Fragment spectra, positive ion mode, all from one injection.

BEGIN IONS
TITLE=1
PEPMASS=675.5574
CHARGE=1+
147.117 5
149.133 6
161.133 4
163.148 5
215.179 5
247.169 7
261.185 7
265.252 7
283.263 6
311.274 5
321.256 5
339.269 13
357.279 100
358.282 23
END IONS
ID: Composition C42H75O6+; not identified further. Class: Steroids and steroid derivatives. Estimated probability 0.90. Retention 619 s.
Peak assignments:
- 147.117 C11H15+
- 149.133 C11H17+
- 161.133 C12H17+
- 163.148 C12H19+
- 215.179 C16H23+
- 247.169 C16H23O2+
- 261.185 C17H25O2+
- 265.252 C18H33O+
- 283.263 C18H35O2+
- 311.274 C23H35+
- 321.256 C24H33+
- 339.269 C24H35O+
- 357.279 C24H37O2+

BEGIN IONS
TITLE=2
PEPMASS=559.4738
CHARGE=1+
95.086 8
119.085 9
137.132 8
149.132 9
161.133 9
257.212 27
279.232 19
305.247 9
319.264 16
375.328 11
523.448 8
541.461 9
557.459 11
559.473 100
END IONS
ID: Best ion formula, uncertain: C36H63O4+. Estimated probability 0.80. Retention 622 s.
Peak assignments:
- 95.086 C7H11+
- 119.085 C9H11+
- 137.132 C10H17+
- 149.132 C11H17+
- 161.133 C12H17+
- 257.212 C15H29O3+
- 279.232 C18H31O2+
- 305.247 C20H33O2+
- 319.264 C21H35O2+
- 375.328 C25H43O2+
- 523.448 C36H59O2+ loss of 2 H2O
- 541.461 C36H61O3+ loss of H2O
- 559.473 precursor

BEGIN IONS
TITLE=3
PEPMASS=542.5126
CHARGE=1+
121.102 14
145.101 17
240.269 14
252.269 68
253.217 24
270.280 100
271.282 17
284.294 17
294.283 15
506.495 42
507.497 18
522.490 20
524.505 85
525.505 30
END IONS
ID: Likely formula C33H67NO4 ([M+H]+, ion C33H68NO4+). Estimated probability 0.95. Retention 634 s.
Peak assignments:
- 121.102 C9H13+
- 145.101 C11H13+
- 240.269 C16H34N+
- 252.269 C17H34N+
- 253.217 C16H29O2+
- 270.280 C17H36NO+
- 284.294 C18H38NO+
- 506.495 C33H64NO2+ loss of 2 H2O
- 524.505 C33H66NO3+ loss of H2O

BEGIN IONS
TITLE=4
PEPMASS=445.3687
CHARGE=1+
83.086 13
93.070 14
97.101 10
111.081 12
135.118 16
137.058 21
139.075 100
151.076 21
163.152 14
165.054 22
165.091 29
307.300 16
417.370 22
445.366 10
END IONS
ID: Composition C29H49O3+; not identified further. Estimated probability 0.98. Retention 638 s.
Ranked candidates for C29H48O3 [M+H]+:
- Cc1c(C)c2c(c(C=O)c1O)CCC(C)(CCCC(C)CCCC(C)CCCC(C)C)O2 (8%)
- CC(=CCC1=C(C)C(=O)C2(C)OC2(C)C1=O)CCCC(C)CCCC(C)CCCC(C)C (4%)
- other (88%)
Peak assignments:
- 83.086 C6H11+
- 93.070 C7H9+
- 97.101 C7H13+
- 111.081 C7H11O+
- 135.118 C10H15+
- 139.075 C8H11O2+
- 151.076 C9H11O2+
- 165.054 C9H9O3+
- 165.091 C10H13O2+
- 307.300 C21H39O+
- 417.370 C28H49O2+ loss of CO
- 445.366 precursor

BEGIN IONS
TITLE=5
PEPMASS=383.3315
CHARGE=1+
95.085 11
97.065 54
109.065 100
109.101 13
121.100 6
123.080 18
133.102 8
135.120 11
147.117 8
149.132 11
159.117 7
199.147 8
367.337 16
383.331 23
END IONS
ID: Composition C27H43O+; not identified further. Class: Steroids and steroid derivatives. Estimated probability 1.00. Retention 642 s.
Ranked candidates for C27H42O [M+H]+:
- CC(C)=CCCC(C)C1CCC2C3CC=C4CC(=O)CCC4(C)C3CCC12C (30%)
- CCC(C)C=CC(C)C1CCC2C3CCC4=CC(=O)CCC4(C)C3CCC12C (6%)
- other (64%)
Peak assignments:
- 95.085 C7H11+
- 97.065 C6H9O+
- 109.065 C7H9O+
- 109.101 C8H13+
- 123.080 C8H11O+
- 133.102 C10H13+
- 147.117 C11H15+
- 149.132 C11H17+
- 159.117 C12H15+
- 199.147 C15H19+
- 383.331 precursor

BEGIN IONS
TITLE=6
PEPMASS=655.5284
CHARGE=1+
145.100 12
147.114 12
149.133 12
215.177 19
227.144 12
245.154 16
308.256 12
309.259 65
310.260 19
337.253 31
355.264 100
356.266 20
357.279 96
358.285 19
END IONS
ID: Likely formula C42H70O5 ([M+H]+, ion C42H71O5+). Class: Steroids and steroid derivatives. Estimated probability 0.93. Retention 648 s.
Ranked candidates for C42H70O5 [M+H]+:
- 12-keto lithocholic acid-oleic acid, CCCCCCCCC=CCCCCCCCC(=O)OC1CCC2(C)C(CCC3C2CC(=O)C2(C)C(C(C)CCC(=O)O)CCC32)C1 (in silico) (19%)
- other (81%)
Peak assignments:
- 145.100 C11H13+
- 149.133 C11H17+
- 227.144 C16H19O+
- 245.154 C16H21O2+
- 309.259 C23H33+
- 337.253 C24H33O+
- 355.264 C24H35O2+
- 357.279 C24H37O2+

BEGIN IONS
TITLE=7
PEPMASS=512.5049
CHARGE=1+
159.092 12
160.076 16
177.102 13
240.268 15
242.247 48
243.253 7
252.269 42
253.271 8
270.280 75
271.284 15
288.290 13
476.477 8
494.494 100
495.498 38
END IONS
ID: Likely formula C32H65NO3 ([M+H]+, ion C32H66NO3+). Class: Sphingolipids. Estimated probability 0.99. Retention 650 s.
Peak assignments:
- 240.268 C16H34N+
- 242.247 C15H32NO+
- 252.269 C17H34N+
- 270.280 C17H36NO+
- 288.290 C17H38NO2+
- 494.494 C32H64NO2+ loss of H2O

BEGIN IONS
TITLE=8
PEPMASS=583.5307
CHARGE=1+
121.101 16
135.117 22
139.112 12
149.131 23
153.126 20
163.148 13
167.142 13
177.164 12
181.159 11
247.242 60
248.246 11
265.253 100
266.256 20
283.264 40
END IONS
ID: Likely formula C36H70O5 ([M+H]+, ion C36H71O5+). Class: Fatty Acyls. Estimated probability 0.92. Retention 658 s.
Ranked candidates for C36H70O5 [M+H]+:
- 12-(12-hydroxyoctadecanoyloxy)octadecanoic acid, CCCCCCC(O)CCCCCCCCCCC(=O)OC(CCCCCC)CCCCCCCCCCC(=O)O (16%)
- 12-(7-hydroxyoctadecanoyloxy)octadecanoic acid, CCCCCCCCCCCC(O)CCCCCC(=O)OC(CCCCCC)CCCCCCCCCCC(=O)O (5%)
- 8-hydroxyoctadecanoyl 8-hydroxyoctadecanoate, CCCCCCCCCCC(O)CCCCCCC(=O)OC(=O)CCCCCCC(O)CCCCCCCCCC (3%)
- other (76%)
Peak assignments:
- 121.101 C9H13+
- 135.117 C10H15+
- 139.112 C9H15O+
- 149.131 C11H17+
- 153.126 C10H17O+
- 163.148 C12H19+
- 167.142 C11H19O+
- 177.164 C13H21+
- 181.159 C12H21O+
- 247.242 C18H31+
- 265.253 C18H33O+
- 283.264 C18H35O2+

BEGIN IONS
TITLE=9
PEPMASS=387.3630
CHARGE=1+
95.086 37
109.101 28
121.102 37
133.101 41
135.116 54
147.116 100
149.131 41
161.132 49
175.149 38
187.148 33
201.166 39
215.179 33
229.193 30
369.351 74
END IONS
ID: Likely formula C27H46O ([M+H]+, ion C27H47O+). Class: Steroids and steroid derivatives. Estimated probability 0.93. Retention 658 s.
Ranked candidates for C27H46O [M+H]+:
- Cholestan-3-One, CC(C)CCCC(C)C1CCC2C3CCC4CC(=O)CCC4(C)C3CCC12C (29%)
- CC(C)CCCC(C)C1CCC2C3CCC4CC(O)CCC45CC35CCC12C (5%)
- other (66%)
Peak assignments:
- 95.086 C7H11+
- 109.101 C8H13+
- 121.102 C9H13+
- 133.101 C10H13+
- 135.116 C10H15+
- 147.116 C11H15+
- 149.131 C11H17+
- 161.132 C12H17+
- 175.149 C13H19+
- 187.148 C14H19+
- 215.179 C16H23+
- 229.193 C17H25+
- 369.351 C27H45+ loss of H2O

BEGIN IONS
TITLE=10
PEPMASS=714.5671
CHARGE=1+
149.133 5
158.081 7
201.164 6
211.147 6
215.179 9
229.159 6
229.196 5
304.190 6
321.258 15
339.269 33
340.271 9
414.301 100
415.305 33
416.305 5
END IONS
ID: Likely formula C44H75NO6 ([M+H]+, ion C44H76NO6+). Class: Steroids and steroid derivatives. Estimated probability 0.94. Retention 659 s.
Ranked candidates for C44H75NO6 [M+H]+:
- CCCCCCCCC=CCCCCCCCC(=O)OC1CCC2(C)C(CCC3C2CC(O)C2(C)C(C(C)CCC(=O)NCC(=O)O)CCC32)C1 (in silico) (14%)
- other (86%)
Peak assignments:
- 149.133 C11H17+
- 158.081 C7H12NO3+
- 201.164 C15H21+
- 211.147 C16H19+
- 215.179 C16H23+
- 229.159 C16H21O+
- 229.196 C17H25+
- 304.190 C18H26NO3+
- 321.258 C24H33+
- 339.269 C24H35O+
- 414.301 C26H40NO3+

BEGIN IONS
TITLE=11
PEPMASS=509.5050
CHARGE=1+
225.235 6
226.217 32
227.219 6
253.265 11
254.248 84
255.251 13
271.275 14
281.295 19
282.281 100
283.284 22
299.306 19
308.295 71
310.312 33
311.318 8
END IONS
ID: Likely formula C32H64N2O2 ([M+H]+, ion C32H65N2O2+). Class: Fatty Acyls. Estimated probability 0.93. Retention 665 s.
Ranked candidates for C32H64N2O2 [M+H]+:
- N-[2-(tetradecanoylamino)ethyl]hexadecanamide, CCCCCCCCCCCCCCCC(=O)NCCNC(=O)CCCCCCCCCCCCC (50%)
- other (50%)
Peak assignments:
- 226.217 C14H28NO+
- 253.265 C16H33N2+
- 254.248 C16H32NO+
- 271.275 C16H35N2O+
- 281.295 C18H37N2+
- 282.281 C18H36NO+
- 299.306 C18H39N2O+
- 308.295 C20H38NO+
- 310.312 C20H40NO+

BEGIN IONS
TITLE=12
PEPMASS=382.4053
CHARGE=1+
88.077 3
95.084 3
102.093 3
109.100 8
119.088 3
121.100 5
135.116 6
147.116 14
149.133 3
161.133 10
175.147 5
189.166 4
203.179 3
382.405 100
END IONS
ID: Formula C25H51NO ([M+H]+), rings plus double bonds: 1. No structure assigned. Retention 670 s.
Peak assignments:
- 88.077 C4H10NO+
- 109.100 C8H13+
- 121.100 C9H13+
- 135.116 C10H15+
- 149.133 C11H17+
- 382.405 precursor

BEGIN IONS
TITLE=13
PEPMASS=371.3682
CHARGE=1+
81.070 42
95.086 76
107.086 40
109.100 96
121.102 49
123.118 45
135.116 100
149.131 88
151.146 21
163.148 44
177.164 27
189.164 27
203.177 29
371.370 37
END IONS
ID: Composition C27H47+; not identified further. Class: Steroids and steroid derivatives. Estimated probability 1.00. Retention 670 s.
Peak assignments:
- 81.070 C6H9+
- 95.086 C7H11+
- 107.086 C8H11+
- 109.100 C8H13+
- 121.102 C9H13+
- 123.118 C9H15+
- 135.116 C10H15+
- 163.148 C12H19+
- 177.164 C13H21+
- 189.164 C14H21+
- 371.370 precursor

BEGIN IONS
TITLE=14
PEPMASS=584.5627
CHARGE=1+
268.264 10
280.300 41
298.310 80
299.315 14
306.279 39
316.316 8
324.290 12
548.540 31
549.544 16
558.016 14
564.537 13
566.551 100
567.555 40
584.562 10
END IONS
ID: Likely formula C36H73NO4 ([M+H]+, ion C36H74NO4+). Estimated probability 0.96. Retention 677 s.
Peak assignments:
- 268.264 C17H34NO+
- 280.300 C19H38N+
- 298.310 C19H40NO+
- 306.279 C20H36NO+
- 548.540 C36H70NO2+ loss of 2 H2O
- 566.551 C36H72NO3+ loss of H2O
- 584.562 precursor

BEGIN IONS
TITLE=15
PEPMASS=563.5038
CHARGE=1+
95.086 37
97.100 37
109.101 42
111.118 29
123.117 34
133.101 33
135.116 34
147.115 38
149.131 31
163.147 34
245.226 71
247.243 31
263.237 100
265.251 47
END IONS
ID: Composition C36H67O4+; not identified further. Class: Fatty Acyls. Estimated probability 1.00. Retention 700 s.
Peak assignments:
- 95.086 C7H11+
- 97.100 C7H13+
- 109.101 C8H13+
- 111.118 C8H15+
- 123.117 C9H15+
- 133.101 C10H13+
- 135.116 C10H15+
- 149.131 C11H17+
- 163.147 C12H19+
- 245.226 C18H29+
- 247.243 C18H31+
- 263.237 C18H31O+
- 265.251 C18H33O+

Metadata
Organism: Homo sapiens
Instrument: maXis
Study design: Untargeted LC-MS/MS metabolomics of human fecal samples extracted with methanol.
Preparation in this study: Standard methanol extraction of feces; C18 reversed-phase UHPLC; Bruker maXis Impact Q-TOF, positive mode LC-MS/MS.
Run details: extract: methanol; method: C18 RP-UHPLC, positive mode, maXis Impact; material: feces
Data set: DDW fecal samples
